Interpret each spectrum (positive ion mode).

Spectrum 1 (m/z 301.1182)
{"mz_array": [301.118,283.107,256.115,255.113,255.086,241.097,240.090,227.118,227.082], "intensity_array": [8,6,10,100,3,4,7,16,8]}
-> C16H17N2O4+; most likely C16H16N2O4 as [M+H]+. No structure assigned. It comes off at 208 s.
Possible structures for C16H16N2O4 [M+H]+ (probability): C=CC1=C(C)C(=CC2=C(C)C(=CCC(=O)O)C(=O)N2)NC1=O (in silico): 5%; C=CC1=C(C)C(=O)NC1=CC1=C(C)C(=CCC(=O)O)C(=O)N1 (in silico): 5%; not listed: 90%
Annotated peaks: 227.082 = C13H11N2O2+ (C3H6O2 lost); 227.118 = C14H15N2O+ (C2H2O3 lost); 255.113 = C15H15N2O2+ (CH2O2 lost); 283.107 = C16H15N2O3+ (H2O lost); 301.118 = C16H17N2O4+ precursor

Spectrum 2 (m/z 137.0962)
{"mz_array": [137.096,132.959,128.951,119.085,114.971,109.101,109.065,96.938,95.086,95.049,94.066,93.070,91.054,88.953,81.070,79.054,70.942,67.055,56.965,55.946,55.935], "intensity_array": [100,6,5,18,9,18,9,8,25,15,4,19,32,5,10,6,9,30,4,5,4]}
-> The ion is C9H13O+. It comes off at 210 s.
Annotated peaks: 67.055 = C5H7+ (C4H6O lost); 79.054 = C6H7+ (C3H6O lost); 81.070 = C6H9+ (C3H4O lost); 91.054 = C7H7+ (C2H6O lost); 93.070 = C7H9+ (C2H4O lost); 95.049 = C6H7O+ (C3H6 lost); 95.086 = C7H11+ (C2H2O lost); 109.065 = C7H9O+ (C2H4 lost); 109.101 = C8H13+ (CO lost); 119.085 = C9H11+ (H2O lost); 137.096 = C9H13O+ precursor

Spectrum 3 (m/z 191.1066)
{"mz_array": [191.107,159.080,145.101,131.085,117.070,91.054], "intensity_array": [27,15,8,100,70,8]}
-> The ion is C12H15O2+. It comes off at 215 s.
Annotated peaks: 91.054 = C7H7+; 117.070 = C9H9+ (C3H6O2 lost); 131.085 = C10H11+ (C2H4O2 lost); 145.101 = C11H13+ (CH2O2 lost); 159.080 = C11H11O+ (CH4O lost); 191.107 = C12H15O2+ precursor

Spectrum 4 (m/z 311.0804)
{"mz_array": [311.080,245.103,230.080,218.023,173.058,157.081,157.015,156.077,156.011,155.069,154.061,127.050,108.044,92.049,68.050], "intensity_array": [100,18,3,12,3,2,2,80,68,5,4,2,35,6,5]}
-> C12H14N4O4S, seen as [M+H]+. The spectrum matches Sulfadimethoxine, COc1cc(NS(=O)(=O)c2ccc(N)cc2)nc(OC)n1 (MSI level 2). Ambiguous: Sulfadoxine (COc1ncnc(NS(=O)(=O)c2ccc(N)cc2)c1OC) fits too. Class: Benzenoids > Benzene and substituted derivatives. It comes off at 216 s.
Annotated peaks: 92.049 = C6H6N+; 108.044 = C6H6NO+; 127.050 = C5H7N2O2+; 154.061 = C6H8N3O2+; 156.011 = C6H6NO2S+; 156.077 = C6H10N3O2+; 218.023 = C6H8N3O4S+ (C6H7N lost); 245.103 = C12H13N4O2+ (H2O2S lost); 311.080 = C12H15N4O4S+ precursor

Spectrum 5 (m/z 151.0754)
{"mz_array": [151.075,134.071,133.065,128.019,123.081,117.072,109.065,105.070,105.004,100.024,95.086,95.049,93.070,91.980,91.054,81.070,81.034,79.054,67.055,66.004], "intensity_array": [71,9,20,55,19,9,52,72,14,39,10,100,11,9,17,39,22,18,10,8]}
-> The ion is C9H11O2+. It comes off at 220 s.
Annotated peaks: 67.055 = C5H7+ (C4H4O2 lost); 79.054 = C6H7+ (C3H4O2 lost); 81.034 = C5H5O+ (C4H6O lost); 81.070 = C6H9+ (C3H2O2 lost); 91.054 = C7H7+ (C2H4O2 lost); 93.070 = C7H9+ (C2H2O2 lost); 95.049 = C6H7O+ (C3H4O lost); 95.086 = C7H11+ (C2O2 lost); 105.070 = C8H9+ (CH2O2 lost); 109.065 = C7H9O+ (C2H2O lost); 123.081 = C8H11O+ (CO lost); 133.065 = C9H9O+ (H2O lost); 151.075 = C9H11O2+ precursor

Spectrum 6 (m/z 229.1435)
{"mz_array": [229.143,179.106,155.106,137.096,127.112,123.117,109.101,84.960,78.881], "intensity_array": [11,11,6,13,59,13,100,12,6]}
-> C12H21O4+; most likely C12H20O4 as [M+H]+. No structure assigned. Class: Keto acids and derivatives. It comes off at 231 s.
Annotated peaks: 109.101 = C8H13+; 123.117 = C9H15+; 127.112 = C8H15O+; 137.096 = C9H13O+ (C3H8O3 lost); 155.106 = C9H15O2+ (C3H6O2 lost); 179.106 = C11H15O2+ (CH6O2 lost); 229.143 = C12H21O4+ precursor

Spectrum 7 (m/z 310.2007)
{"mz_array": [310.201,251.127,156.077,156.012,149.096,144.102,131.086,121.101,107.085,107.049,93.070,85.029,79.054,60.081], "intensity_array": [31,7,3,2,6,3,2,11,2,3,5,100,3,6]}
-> Lipid: CAR 10:3 (C17H27NO4, [M+H]+). It comes off at 232 s.
Annotated peaks: 60.081 = C3H10N+; 85.029 = C4H5O2+; 93.070 = C7H9+; 121.101 = C9H13+; 149.096 = C10H13O+; 251.127 = C14H19O4+ (C3H9N lost); 310.201 = C17H28NO4+ precursor

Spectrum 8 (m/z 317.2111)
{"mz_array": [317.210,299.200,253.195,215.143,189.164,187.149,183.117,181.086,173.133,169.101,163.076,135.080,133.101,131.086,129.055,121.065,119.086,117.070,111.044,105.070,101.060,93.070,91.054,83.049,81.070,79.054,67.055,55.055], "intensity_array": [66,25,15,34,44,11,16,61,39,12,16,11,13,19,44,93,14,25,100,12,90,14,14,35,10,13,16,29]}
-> The ion is C20H29O3+. It comes off at 232 s.
Possible structures for C20H32O5 [M+H-2H2O]+ (probability): PGI2, CCCCCC(O)C=CC1C(O)CC2OC(=CCCCC(=O)O)CC21: 30%; not listed: 70%
Annotated peaks: 55.055 = C4H7+; 67.055 = C5H7+; 79.054 = C6H7+; 81.070 = C6H9+; 83.049 = C5H7O+; 91.054 = C7H7+; 93.070 = C7H9+; 101.060 = C5H9O2+; 105.070 = C8H9+; 111.044 = C6H7O2+; 117.070 = C9H9+; 119.086 = C9H11+; 121.065 = C8H9O+; 129.055 = C6H9O3+; 131.086 = C10H11+; 133.101 = C10H13+; 135.080 = C9H11O+; 163.076 = C10H11O2+; 169.101 = C13H13+; 173.133 = C13H17+; 181.086 = C10H13O3+; 183.117 = C14H15+; 187.149 = C14H19+; 189.164 = C14H21+; 215.143 = C15H19O+; 253.195 = C19H25+ (CH2O2 + H2O lost); 299.200 = C20H27O2+ (H2O lost); 317.210 = C20H29O3+ precursor

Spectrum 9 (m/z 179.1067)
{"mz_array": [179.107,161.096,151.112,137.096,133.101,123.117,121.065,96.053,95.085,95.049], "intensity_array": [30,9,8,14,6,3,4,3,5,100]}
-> The ion is C11H15O2+. It comes off at 232 s.
Annotated peaks: 95.049 = C6H7O+ (C5H8O lost); 95.085 = C7H11+ (C4H4O2 lost); 133.101 = C10H13+ (CH2O2 lost); 137.096 = C9H13O+ (C2H2O lost); 151.112 = C10H15O+ (CO lost); 161.096 = C11H13O+ (H2O lost); 179.107 = C11H15O2+ precursor

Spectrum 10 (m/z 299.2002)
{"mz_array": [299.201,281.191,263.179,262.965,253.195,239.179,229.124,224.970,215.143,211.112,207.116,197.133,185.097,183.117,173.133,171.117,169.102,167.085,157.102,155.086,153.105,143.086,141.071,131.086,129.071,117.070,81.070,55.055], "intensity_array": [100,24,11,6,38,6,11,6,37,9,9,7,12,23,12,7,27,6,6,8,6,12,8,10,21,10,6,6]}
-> The ion is C20H27O2+. It comes off at 234 s.
Annotated peaks: 55.055 = C4H7+; 81.070 = C6H9+; 117.070 = C9H9+; 129.071 = C10H9+; 131.086 = C10H11+; 141.071 = C11H9+; 143.086 = C11H11+; 155.086 = C12H11+; 157.102 = C12H13+; 167.085 = C13H11+; 169.102 = C13H13+; 171.117 = C13H15+; 173.133 = C13H17+; 183.117 = C14H15+; 185.097 = C13H13O+; 197.133 = C15H17+; 211.112 = C15H15O+ (C5H12O lost); 215.143 = C15H19O+ (C5H8O lost); 239.179 = C18H23+ (C2H4O2 lost); 253.195 = C19H25+ (CH2O2 lost); 263.179 = C20H23+ (2 H2O lost); 281.191 = C20H25O+ (H2O lost); 299.201 = C20H27O2+ precursor

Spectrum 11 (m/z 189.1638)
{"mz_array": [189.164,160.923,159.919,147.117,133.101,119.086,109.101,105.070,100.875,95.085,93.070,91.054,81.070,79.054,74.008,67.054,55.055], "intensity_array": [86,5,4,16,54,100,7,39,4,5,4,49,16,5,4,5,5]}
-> The ion is C14H21+. It comes off at 234 s.
Annotated peaks: 55.055 = C4H7+; 67.054 = C5H7+; 79.054 = C6H7+; 81.070 = C6H9+; 91.054 = C7H7+ (C7H14 lost); 95.085 = C7H11+ (C7H10 lost); 105.070 = C8H9+ (C6H12 lost); 109.101 = C8H13+ (C6H8 lost); 119.086 = C9H11+ (C5H10 lost); 133.101 = C10H13+ (C4H8 lost); 147.117 = C11H15+ (C3H6 lost); 189.164 = C14H21+ precursor

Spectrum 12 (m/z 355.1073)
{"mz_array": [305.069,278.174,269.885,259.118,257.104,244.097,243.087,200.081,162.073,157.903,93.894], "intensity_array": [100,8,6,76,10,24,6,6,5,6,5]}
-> C14H19N4O5S+; most likely C14H18N4O5S as [M+H]+. No structure assigned. It comes off at 246 s.
Annotated peaks: 200.081 = C11H10N3O+; 243.087 = C12H11N4O2+; 257.104 = C13H13N4O2+ (CH6O3S lost); 305.069 = C13H13N4O3S+ (CH6O2 lost)

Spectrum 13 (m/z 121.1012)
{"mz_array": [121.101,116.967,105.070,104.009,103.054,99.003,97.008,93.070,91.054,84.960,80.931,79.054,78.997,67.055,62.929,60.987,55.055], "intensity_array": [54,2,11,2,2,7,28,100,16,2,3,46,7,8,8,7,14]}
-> The ion is C9H13+. It comes off at 246 s.
Annotated peaks: 55.055 = C4H7+ (C5H6 lost); 67.055 = C5H7+ (C4H6 lost); 79.054 = C6H7+ (C3H6 lost); 91.054 = C7H7+ (C2H6 lost); 93.070 = C7H9+ (C2H4 lost); 105.070 = C8H9+ (CH4 lost); 121.101 = C9H13+ precursor

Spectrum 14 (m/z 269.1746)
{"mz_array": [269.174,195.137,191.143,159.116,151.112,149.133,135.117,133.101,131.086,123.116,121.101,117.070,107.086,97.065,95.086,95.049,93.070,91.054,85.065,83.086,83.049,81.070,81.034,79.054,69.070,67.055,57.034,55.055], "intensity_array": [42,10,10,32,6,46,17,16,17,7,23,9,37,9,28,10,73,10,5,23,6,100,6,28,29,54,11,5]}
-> The ion is C15H25O4+. It comes off at 250 s.
Annotated peaks: 55.055 = C4H7+; 57.034 = C3H5O+; 67.055 = C5H7+; 69.070 = C5H9+; 79.054 = C6H7+; 81.034 = C5H5O+; 81.070 = C6H9+; 83.049 = C5H7O+; 83.086 = C6H11+; 85.065 = C5H9O+; 91.054 = C7H7+; 93.070 = C7H9+; 95.049 = C6H7O+; 95.086 = C7H11+; 97.065 = C6H9O+; 107.086 = C8H11+; 117.070 = C9H9+; 121.101 = C9H13+; 123.116 = C9H15+; 131.086 = C10H11+; 133.101 = C10H13+; 135.117 = C10H15+; 149.133 = C11H17+; 151.112 = C10H15O+; 159.116 = C12H15+; 191.143 = C13H19O+ (C2H6O3 lost); 195.137 = C12H19O2+ (C3H6O2 lost); 269.174 = C15H25O4+ precursor

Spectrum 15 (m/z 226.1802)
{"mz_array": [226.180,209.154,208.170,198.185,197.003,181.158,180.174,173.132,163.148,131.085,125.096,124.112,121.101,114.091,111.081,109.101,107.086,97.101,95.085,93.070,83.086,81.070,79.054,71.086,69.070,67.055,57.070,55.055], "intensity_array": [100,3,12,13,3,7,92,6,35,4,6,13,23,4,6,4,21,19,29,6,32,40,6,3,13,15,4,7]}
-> The ion is C13H24NO2+. It comes off at 258 s.
Annotated peaks: 55.055 = C4H7+; 57.070 = C4H9+; 67.055 = C5H7+; 69.070 = C5H9+; 79.054 = C6H7+; 81.070 = C6H9+; 83.086 = C6H11+; 93.070 = C7H9+; 95.085 = C7H11+; 97.101 = C7H13+; 107.086 = C8H11+; 109.101 = C8H13+; 111.081 = C7H11O+; 114.091 = C6H12NO+; 121.101 = C9H13+; 124.112 = C8H14N+; 125.096 = C8H13O+; 131.085 = C10H11+ (C3H13NO2 lost); 163.148 = C12H19+ (CH5NO2 lost); 173.132 = C13H17+ (2 H2O + NH3 lost); 180.174 = C12H22N+ (CH2O2 lost); 181.158 = C12H21O+ (CH3NO lost); 198.185 = C12H24NO+ (CO lost); 208.170 = C13H22NO+ (H2O lost); 226.180 = C13H24NO2+ precursor

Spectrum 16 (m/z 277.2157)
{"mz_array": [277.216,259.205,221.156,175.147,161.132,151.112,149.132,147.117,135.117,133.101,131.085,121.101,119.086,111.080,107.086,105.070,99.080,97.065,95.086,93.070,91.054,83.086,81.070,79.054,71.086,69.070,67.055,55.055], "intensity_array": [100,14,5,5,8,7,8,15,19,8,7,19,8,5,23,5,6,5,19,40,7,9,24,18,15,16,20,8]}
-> The ion is C18H29O2+. It comes off at 263 s.
Annotated peaks: 55.055 = C4H7+; 67.055 = C5H7+; 69.070 = C5H9+; 71.086 = C5H11+; 79.054 = C6H7+; 81.070 = C6H9+; 83.086 = C6H11+; 91.054 = C7H7+; 93.070 = C7H9+; 95.086 = C7H11+; 97.065 = C6H9O+; 99.080 = C6H11O+; 105.070 = C8H9+; 107.086 = C8H11+; 111.080 = C7H11O+; 119.086 = C9H11+; 121.101 = C9H13+; 131.085 = C10H11+; 133.101 = C10H13+; 135.117 = C10H15+; 147.117 = C11H15+; 149.132 = C11H17+; 151.112 = C10H15O+; 161.132 = C12H17+; 259.205 = C18H27O+ (H2O lost); 277.216 = C18H29O2+ precursor

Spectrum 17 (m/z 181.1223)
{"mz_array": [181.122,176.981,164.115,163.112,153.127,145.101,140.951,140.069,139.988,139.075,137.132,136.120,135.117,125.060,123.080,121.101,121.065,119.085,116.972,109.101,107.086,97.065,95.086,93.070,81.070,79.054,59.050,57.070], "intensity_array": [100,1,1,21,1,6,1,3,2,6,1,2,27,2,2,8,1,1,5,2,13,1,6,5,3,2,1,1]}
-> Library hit: Dihydroactinidiolide; C11H16O2; [M+H]+; CC1(C)CCCC2(C)OC(=O)C=C12. Belongs to Organoheterocyclic compounds / Benzofurans. It comes off at 263 s.
Annotated peaks: 57.070 = C4H9+; 59.050 = C3H7O+; 79.054 = C6H7+; 81.070 = C6H9+; 93.070 = C7H9+ (C4H8O2 lost); 95.086 = C7H11+ (C4H6O2 lost); 97.065 = C6H9O+ (C5H8O lost); 107.086 = C8H11+ (C3H6O2 lost); 109.101 = C8H13+ (C3H4O2 lost); 119.085 = C9H11+ (C2H6O2 lost); 121.065 = C8H9O+ (C3H8O lost); 121.101 = C9H13+ (C2H4O2 lost); 123.080 = C8H11O+ (C3H6O lost); 125.060 = C7H9O2+ (C4H8 lost); 135.117 = C10H15+ (CH2O2 lost); 137.132 = C10H17+ (CO2 lost); 139.075 = C8H11O2+ (C3H6 lost); 145.101 = C11H13+ (2 H2O lost); 153.127 = C10H17O+ (CO lost); 163.112 = C11H15O+ (H2O lost); 181.122 = C11H17O2+ precursor

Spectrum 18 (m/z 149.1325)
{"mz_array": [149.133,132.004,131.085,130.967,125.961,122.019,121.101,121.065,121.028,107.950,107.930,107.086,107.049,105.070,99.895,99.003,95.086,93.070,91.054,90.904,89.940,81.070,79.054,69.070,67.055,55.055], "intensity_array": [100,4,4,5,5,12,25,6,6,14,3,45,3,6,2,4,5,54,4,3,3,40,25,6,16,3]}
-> The ion is C11H17+. It comes off at 263 s.
Annotated peaks: 55.055 = C4H7+ (C7H10 lost); 67.055 = C5H7+ (C6H10 lost); 69.070 = C5H9+ (C6H8 lost); 79.054 = C6H7+ (C5H10 lost); 81.070 = C6H9+ (C5H8 lost); 91.054 = C7H7+ (C4H10 lost); 93.070 = C7H9+ (C4H8 lost); 95.086 = C7H11+ (C4H6 lost); 105.070 = C8H9+ (C3H8 lost); 107.086 = C8H11+ (C3H6 lost); 121.101 = C9H13+ (C2H4 lost); 149.133 = C11H17+ precursor

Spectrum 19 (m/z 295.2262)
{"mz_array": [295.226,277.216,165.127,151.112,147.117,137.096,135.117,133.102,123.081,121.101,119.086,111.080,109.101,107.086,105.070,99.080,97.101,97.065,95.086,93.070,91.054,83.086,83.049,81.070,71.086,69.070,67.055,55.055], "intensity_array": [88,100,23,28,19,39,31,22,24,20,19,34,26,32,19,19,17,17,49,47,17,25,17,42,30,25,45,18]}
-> The ion is C18H31O3+. It comes off at 264 s.
Annotated peaks: 55.055 = C4H7+; 67.055 = C5H7+; 69.070 = C5H9+; 71.086 = C5H11+; 81.070 = C6H9+; 83.049 = C5H7O+; 83.086 = C6H11+; 91.054 = C7H7+; 93.070 = C7H9+; 95.086 = C7H11+; 97.065 = C6H9O+; 97.101 = C7H13+; 99.080 = C6H11O+; 105.070 = C8H9+; 107.086 = C8H11+; 109.101 = C8H13+; 111.080 = C7H11O+; 119.086 = C9H11+; 121.101 = C9H13+; 123.081 = C8H11O+; 133.102 = C10H13+; 135.117 = C10H15+; 137.096 = C9H13O+; 147.117 = C11H15+; 151.112 = C10H15O+; 165.127 = C11H17O+; 277.216 = C18H29O2+ (H2O lost); 295.226 = C18H31O3+ precursor

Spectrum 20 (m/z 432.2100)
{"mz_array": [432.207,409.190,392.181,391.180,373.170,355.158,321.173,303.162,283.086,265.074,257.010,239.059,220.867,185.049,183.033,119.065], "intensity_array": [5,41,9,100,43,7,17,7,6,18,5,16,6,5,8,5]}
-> Not annotated. It comes off at 270 s.

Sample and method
Organism or sample type: Mus musculus
Mass spectrometer: Q Exactive
Preparation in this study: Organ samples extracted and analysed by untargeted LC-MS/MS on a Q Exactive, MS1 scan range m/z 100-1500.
Sex: female
Study: ABX 3D Mouse Plates 22-28
